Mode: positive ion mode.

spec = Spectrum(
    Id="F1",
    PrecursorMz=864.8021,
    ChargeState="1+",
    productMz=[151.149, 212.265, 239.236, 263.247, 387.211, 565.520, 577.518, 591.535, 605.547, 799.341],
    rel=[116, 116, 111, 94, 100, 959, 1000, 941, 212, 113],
    label=["C11H19+", "", "", "", "", "C36H69O4+", "C37H69O4+", "C38H71O4+", "", ""]
)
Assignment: triacylglycerol; TG 51:1; C54H102O6; [M+NH4]+.

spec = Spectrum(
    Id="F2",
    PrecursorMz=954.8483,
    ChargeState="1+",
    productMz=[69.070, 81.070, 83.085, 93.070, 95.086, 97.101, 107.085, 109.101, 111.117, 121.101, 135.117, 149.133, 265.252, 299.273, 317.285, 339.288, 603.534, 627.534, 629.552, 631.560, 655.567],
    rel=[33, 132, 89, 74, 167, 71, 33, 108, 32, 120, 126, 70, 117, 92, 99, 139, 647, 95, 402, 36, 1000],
    label=["", "C6H9+", "C6H11+", "C7H9+", "C7H11+", "C7H13+", "", "C8H13+", "", "C9H13+", "C10H15+", "C11H17+", "C18H33O+", "C22H35+", "C22H37O+", "C21H39O3+", "C39H71O4+", "C41H71O4+", "C41H73O4+", "", "C43H75O4+"]
)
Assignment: [M+NH4]+ of TG 58:5, C61H108O6 (rule-based lipid annotation).

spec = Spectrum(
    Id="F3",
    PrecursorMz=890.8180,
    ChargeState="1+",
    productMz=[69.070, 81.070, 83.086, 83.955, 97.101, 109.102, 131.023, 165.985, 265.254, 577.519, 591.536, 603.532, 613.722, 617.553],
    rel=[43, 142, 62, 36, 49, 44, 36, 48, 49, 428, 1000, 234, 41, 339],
    label=["C5H9+", "C6H9+", "C6H11+", "", "C7H13+", "C8H13+", "", "", "", "C37H69O4+", "C38H71O4+", "", "", "C40H73O4+"]
)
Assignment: Lipid: TG 53:2 (C56H104O6, [M+NH4]+).

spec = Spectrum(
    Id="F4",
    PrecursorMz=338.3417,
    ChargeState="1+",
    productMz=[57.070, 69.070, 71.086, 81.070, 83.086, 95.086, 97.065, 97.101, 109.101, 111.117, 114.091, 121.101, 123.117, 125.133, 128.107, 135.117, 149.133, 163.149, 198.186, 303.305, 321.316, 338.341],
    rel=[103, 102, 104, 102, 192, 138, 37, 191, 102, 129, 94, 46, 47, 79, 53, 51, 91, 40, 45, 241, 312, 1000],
    label=["C4H9+", "C5H9+", "C5H11+", "C6H9+", "C6H11+", "C7H11+", "C6H9O+", "C7H13+", "C8H13+", "C8H15+", "C6H12NO+", "C9H13+", "C9H15+", "C9H17+", "C7H14NO+", "C10H15+", "C11H17+ (loss of C11H27NO)", "C12H19+ (loss of C10H25NO)", "", "C22H39+ (loss of H2O + NH3)", "C22H41O+ (loss of NH3)", "C22H44NO+ (precursor)"]
)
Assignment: Likely formula C22H43NO ([M+H]+, ion C22H44NO+). Confidence 0.97.

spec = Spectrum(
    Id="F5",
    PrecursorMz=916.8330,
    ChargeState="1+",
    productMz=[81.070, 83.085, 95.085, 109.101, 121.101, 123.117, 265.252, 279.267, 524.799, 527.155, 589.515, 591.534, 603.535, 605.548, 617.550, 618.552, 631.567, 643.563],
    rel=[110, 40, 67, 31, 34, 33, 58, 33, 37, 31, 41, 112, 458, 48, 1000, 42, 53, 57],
    label=["C6H9+", "", "C7H11+", "", "", "", "C18H33O+", "", "", "", "", "C38H71O4+", "C39H71O4+", "C39H73O4+", "C40H73O4+", "", "C41H75O4+", ""]
)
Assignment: [M+NH4]+ of TG 55:3, C58H106O6 (rule-based lipid annotation).

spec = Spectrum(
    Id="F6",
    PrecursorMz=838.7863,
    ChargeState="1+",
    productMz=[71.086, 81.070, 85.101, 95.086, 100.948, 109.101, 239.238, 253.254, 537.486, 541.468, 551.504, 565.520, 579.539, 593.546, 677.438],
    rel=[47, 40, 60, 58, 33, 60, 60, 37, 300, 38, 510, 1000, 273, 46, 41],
    label=["C5H11+", "", "C6H13+", "C7H11+", "", "C8H13+", "C16H31O+", "", "C34H65O4+", "", "C35H67O4+", "C36H69O4+", "", "", ""]
)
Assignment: Lipid: TG 49:0 (C52H100O6, [M+NH4]+).

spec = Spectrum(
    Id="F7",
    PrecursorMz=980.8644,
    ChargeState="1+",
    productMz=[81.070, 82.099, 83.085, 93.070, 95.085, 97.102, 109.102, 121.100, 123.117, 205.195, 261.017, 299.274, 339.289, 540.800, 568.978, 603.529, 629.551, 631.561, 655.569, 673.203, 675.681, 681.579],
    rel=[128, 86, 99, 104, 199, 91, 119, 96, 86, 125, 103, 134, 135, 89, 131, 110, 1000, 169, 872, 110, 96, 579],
    label=["C6H9+", "", "C6H11+", "C7H9+", "C7H11+", "C7H13+", "C8H13+", "", "C9H15+", "C15H25+", "", "C22H35+", "C21H39O3+", "", "", "", "C41H73O4+", "", "C43H75O4+", "", "C49H87+", ""]
)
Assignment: Lipid: TG 60:6 (C63H110O6, [M+NH4]+).

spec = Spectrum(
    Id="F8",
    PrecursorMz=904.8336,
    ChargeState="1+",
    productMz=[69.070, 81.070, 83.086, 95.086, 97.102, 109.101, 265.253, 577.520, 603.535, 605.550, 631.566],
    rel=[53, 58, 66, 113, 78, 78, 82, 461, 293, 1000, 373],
    label=["C5H9+", "C6H9+", "C6H11+", "C7H11+", "C7H13+", "C8H13+", "C18H33O+", "C37H69O4+", "C39H71O4+", "C39H73O4+", "C41H75O4+"]
)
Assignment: Level 3: TG 54:2 | C57H106O6 | [M+NH4]+.

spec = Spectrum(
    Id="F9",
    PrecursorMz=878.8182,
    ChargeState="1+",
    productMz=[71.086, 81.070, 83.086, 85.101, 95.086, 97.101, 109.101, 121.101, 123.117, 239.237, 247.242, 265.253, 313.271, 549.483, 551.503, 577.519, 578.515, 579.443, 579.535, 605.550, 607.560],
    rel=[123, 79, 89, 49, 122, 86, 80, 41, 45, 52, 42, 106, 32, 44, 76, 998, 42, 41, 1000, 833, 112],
    label=["C5H11+", "C6H9+", "C6H11+", "C6H13+", "C7H11+", "C7H13+", "C8H13+", "C9H13+", "C9H15+", "C16H31O+", "C18H31+", "C18H33O+", "", "", "C35H67O4+", "C37H69O4+", "C36H68NO4+", "", "C37H71O4+", "C39H73O4+", ""]
)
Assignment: Level 3: TG 52:1 | C55H104O6 | [M+NH4]+.

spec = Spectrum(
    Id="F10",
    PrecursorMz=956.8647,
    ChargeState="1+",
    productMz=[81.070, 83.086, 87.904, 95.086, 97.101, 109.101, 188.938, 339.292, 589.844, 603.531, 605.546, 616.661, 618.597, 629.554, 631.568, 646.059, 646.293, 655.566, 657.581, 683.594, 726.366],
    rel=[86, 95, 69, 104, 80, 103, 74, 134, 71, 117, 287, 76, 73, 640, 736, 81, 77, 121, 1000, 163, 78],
    label=["C6H9+", "C6H11+", "", "C7H11+", "C7H13+", "C8H13+", "", "C24H37N+•", "", "", "", "", "", "", "C41H75O4+", "", "", "C43H75O4+", "C43H77O4+", "", ""]
)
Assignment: triacylglycerol; TG 58:4; C61H110O6; [M+NH4]+. Sum composition; the individual chains are not resolved.

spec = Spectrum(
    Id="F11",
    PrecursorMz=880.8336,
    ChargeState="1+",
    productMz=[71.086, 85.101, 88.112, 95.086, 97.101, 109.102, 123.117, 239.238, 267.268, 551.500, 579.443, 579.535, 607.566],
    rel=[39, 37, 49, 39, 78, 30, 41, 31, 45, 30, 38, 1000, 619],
    label=["", "", "C5H14N+", "", "C7H13+", "", "C9H15+", "", "C18H35O+", "", "", "C37H71O4+", "C39H75O4+"]
)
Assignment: [M+NH4]+ of TG 52:0, C55H106O6 (rule-based lipid annotation).

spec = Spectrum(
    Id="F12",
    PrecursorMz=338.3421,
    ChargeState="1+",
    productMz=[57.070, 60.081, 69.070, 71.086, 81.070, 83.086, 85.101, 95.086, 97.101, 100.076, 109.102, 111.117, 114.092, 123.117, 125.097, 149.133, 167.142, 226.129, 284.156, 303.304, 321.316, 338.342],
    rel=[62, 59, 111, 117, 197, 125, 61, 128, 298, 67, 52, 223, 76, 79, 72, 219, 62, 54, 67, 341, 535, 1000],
    label=["C4H9+", "C3H10N+", "C5H9+", "C5H11+", "C6H9+", "C6H11+", "C6H13+", "C7H11+", "C7H13+", "C5H10NO+", "C8H13+", "C8H15+", "C6H12NO+", "C9H15+", "C8H13O+", "C11H17+ (loss of C11H27NO)", "", "", "", "C22H39+ (loss of H2O + NH3)", "C22H41O+ (loss of NH3)", "C22H44NO+ (precursor)"]
)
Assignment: Likely formula C22H43NO ([M+H]+, ion C22H44NO+). Likely class: Fatty Acyls. Confidence 0.94.

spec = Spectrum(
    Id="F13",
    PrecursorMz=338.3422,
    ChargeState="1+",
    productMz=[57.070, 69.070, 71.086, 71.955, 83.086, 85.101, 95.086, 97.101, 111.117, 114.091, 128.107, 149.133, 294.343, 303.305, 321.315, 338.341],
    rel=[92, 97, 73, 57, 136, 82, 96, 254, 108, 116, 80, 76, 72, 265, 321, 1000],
    label=["C4H9+", "C5H9+", "C5H11+", "", "C6H11+", "C6H13+", "C7H11+", "C7H13+", "C8H15+", "C6H12NO+", "C7H14NO+", "C11H17+ (loss of C11H27NO)", "", "C22H39+ (loss of H2O + NH3)", "C22H41O+ (loss of NH3)", "C22H44NO+ (precursor)"]
)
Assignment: [M+H]+ of FA 22:1 amide, C22H43NO. Confidence 0.96.

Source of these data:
Sample origin: Homo sapiens
Instrument: Thermo Q Exactive Orbitrap
Material: LNCaP AI cells
Method: positive polarity, reversed-phase C18
Strain: LNCaP AI
Extract: butanol-methanol (1:1)
Run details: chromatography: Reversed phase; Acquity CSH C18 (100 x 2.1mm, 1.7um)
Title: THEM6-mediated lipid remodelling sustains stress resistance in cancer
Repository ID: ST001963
